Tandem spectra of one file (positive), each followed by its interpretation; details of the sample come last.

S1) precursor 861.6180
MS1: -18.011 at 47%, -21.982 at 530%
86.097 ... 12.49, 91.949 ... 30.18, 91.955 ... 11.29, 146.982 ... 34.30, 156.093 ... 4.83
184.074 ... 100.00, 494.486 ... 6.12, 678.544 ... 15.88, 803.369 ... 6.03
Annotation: Unknown. Observed at 729 s. CE 27.5.

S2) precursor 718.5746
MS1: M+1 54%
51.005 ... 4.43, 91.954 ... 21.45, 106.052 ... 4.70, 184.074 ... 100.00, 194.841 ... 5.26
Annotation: Level 3: PC O-32:1 | C40H80NO7P | [M+H]+. Sum composition; the individual chains are not resolved. Observed at 727 s. CE 27.5.
Peaks:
  184.074: C5H15NO4P+

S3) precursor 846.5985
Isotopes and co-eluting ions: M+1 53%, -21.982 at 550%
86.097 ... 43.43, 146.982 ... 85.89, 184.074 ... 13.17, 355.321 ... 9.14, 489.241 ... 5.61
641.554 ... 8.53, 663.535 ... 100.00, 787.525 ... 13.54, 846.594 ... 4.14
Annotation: Best ion formula, uncertain: C47H86NNaO8P+. Observed at 726 s. CE 27.5.
Peaks:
  86.097: C5H12N+
  146.982: C2H5NaO4P+
  355.321: C22H43O3+
  489.241: C25H39NaO6P+
  787.525: C44H77NaO8P+ loss of C3H9N
  846.594: C47H86NNaO8P+ (precursor)

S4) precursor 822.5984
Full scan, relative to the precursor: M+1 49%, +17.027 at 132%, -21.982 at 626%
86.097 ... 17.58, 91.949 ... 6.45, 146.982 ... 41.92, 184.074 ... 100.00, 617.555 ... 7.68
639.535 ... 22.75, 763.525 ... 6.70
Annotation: Composition C45H86NNaO8P+; not identified further. Another ion of the same compound would help confirm this. Observed at 726 s. CE 27.5.
Peaks:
  86.097: C5H12N+
  146.982: C2H5NaO4P+
  763.525: C42H77NaO8P+ loss of C3H9N

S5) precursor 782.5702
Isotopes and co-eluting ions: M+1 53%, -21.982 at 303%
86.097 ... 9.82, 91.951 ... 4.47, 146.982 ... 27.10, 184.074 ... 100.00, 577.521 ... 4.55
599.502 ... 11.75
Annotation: Composition C42H82NNaO8P+; not identified further. Class: Glycerophospholipids. Observed at 726 s. CE 27.5.
Peaks:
  86.097: C5H12N+
  146.982: C2H5NaO4P+

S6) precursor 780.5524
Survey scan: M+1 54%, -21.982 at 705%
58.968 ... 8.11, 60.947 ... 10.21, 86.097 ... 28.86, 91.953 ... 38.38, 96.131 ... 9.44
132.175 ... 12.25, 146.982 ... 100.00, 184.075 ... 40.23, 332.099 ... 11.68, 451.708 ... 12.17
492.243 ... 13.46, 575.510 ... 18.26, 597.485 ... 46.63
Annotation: [M+Na]+ of PC 34:2, C42H80NO8P. Another ion of the same compound would help confirm this. Observed at 721 s. CE 27.5.
Peaks:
  86.097: C5H12N+
  146.982: C2H5NaO4P+

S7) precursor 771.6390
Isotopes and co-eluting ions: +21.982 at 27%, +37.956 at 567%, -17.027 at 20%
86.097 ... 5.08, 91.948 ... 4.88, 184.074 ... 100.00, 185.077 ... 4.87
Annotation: [M+H]+ of SM 39:2;O2, C44H87N2O6P. Observed at 724 s. CE 27.5.
Peaks:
  86.097: C5H12N+
  184.074: C5H15NO4P+

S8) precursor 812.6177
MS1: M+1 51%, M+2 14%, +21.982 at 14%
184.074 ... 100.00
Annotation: [M+H]+ of PC 38:3, C46H86NO8P. Observed at 723 s. CE 27.5.
Peaks:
  184.074: C5H15NO4P+

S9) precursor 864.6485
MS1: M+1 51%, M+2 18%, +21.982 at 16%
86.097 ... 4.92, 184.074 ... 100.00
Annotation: Likely formula C50H90NO8P ([M+H]+, ion C50H91NO8P+). Class: Glycerophospholipids. Observed at 727 s. CE 27.5.
Peaks:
  86.097: C5H12N+
  184.074: C5H15NO4P+

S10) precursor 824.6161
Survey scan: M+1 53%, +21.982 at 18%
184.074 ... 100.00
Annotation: Likely formula C47H86NO8P ([M+H]+, ion C47H87NO8P+). Class: Glycerophospholipids. Observed at 726 s. CE 27.5.
Peaks:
  184.074: C5H15NO4P+

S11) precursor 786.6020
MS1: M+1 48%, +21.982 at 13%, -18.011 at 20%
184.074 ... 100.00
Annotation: Lipid: PC 36:2 (C44H84NO8P, [M+H]+). Observed at 723 s. CE 27.5.
Peaks:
  184.074: C5H15NO4P+

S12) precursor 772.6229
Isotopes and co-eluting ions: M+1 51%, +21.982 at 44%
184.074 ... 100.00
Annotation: [M+H]+ of PC O-36:2, C44H86NO7P. Observed at 734 s. CE 27.5.
Peaks:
  184.074: C5H15NO4P+

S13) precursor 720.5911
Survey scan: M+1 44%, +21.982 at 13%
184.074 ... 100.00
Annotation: Composition C40H83NO7P+; not identified further. Observed at 720 s. CE 27.5.
Peaks:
  184.074: C5H15NO4P+

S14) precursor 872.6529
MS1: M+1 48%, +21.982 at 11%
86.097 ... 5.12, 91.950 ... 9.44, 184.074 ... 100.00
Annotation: ether phosphatidylcholine; PC O-44:8; C52H90NO7P; [M+H]+. Observed at 724 s. CE 27.5.
Peaks:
  86.097: C5H12N+
  184.074: C5H15NO4P+

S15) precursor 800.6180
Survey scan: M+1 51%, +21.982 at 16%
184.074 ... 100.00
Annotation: Likely formula C45H86NO8P ([M+H]+, ion C45H87NO8P+). Class: Glycerophospholipids. Observed at 726 s. CE 27.5.
Peaks:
  184.074: C5H15NO4P+

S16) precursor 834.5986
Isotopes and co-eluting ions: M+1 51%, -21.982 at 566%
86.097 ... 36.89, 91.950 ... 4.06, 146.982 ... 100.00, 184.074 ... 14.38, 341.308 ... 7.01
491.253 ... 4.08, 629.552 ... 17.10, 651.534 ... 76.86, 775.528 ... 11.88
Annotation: Composition C46H86NNaO8P+; not identified further. Observed at 729 s. CE 27.5.
Peaks:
  86.097: C5H12N+
  146.982: C2H5NaO4P+
  341.308: C21H41O3+
  491.253: C25H41NaO6P+
  775.528: C43H77NaO8P+ loss of C3H9N

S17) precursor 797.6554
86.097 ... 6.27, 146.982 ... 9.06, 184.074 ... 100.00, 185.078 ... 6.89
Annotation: [M+H]+ of SM 41:3;O2, C46H89N2O6P. Observed at 718 s. CE 27.5.
Peaks:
  86.097: C5H12N+
  184.074: C5H15NO4P+

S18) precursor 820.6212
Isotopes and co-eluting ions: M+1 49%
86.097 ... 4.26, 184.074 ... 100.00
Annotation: Lipid: PC O-40:6 (C48H86NO7P, [M+H]+). Observed at 707 s. CE 27.5.
Peaks:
  86.097: C5H12N+
  184.074: C5H15NO4P+

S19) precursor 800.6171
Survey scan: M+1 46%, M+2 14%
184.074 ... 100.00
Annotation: Likely formula C45H86NO8P ([M+H]+, ion C45H87NO8P+). Observed at 704 s. CE 27.5.
Peaks:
  184.074: C5H15NO4P+

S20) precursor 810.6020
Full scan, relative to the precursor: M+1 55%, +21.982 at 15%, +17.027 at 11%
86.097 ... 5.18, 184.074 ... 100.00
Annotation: Likely formula C46H84NO8P ([M+H]+, ion C46H85NO8P+). Class: Glycerophospholipids. Observed at 723 s. CE 27.5.
Peaks:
  86.097: C5H12N+
  184.074: C5H15NO4P+

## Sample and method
Mass spectrometer: Thermo Q Exactive Orbitrap
Study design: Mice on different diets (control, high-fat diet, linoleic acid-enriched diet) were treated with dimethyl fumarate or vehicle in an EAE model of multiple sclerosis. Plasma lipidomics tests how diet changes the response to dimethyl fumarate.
Run type: pooled QC
Run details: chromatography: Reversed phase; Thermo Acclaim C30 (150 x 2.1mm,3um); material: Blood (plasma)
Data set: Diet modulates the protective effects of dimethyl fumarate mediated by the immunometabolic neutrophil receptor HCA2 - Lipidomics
